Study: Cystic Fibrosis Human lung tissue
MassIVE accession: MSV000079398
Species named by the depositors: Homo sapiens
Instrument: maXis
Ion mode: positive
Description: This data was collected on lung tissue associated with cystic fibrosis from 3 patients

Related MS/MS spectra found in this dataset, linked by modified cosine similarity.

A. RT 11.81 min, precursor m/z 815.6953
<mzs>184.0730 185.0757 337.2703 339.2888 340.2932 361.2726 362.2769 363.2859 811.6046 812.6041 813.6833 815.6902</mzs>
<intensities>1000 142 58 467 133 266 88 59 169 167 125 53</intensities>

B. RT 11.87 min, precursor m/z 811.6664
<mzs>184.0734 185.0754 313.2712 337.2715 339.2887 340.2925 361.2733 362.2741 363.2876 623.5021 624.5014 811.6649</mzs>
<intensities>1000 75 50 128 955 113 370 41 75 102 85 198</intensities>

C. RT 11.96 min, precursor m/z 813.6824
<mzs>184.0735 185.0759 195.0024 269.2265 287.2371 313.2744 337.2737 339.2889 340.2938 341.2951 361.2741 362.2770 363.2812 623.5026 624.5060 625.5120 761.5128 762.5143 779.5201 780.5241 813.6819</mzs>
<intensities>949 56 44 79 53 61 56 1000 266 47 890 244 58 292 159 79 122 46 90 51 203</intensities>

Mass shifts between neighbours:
C = B +H2 (2.0160)
A = C +H2 (2.0129)

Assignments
C: Main product ions: 339.2889 C21H39O3+, 337.2737 C21H37O3+, 269.2265 C20H29+. Level 3: SM 42:2;O2 | C47H93N2O6P | [M+H]+.
B: Fragments are those of a sphingomyelin. Mass fits SM 42:3;O2, C47H91N2O6P, as [M+H]+.
A: SM 42:1;O2, C47H95N2O6P, [M+H]+; sphingomyelin by its class-specific fragments.
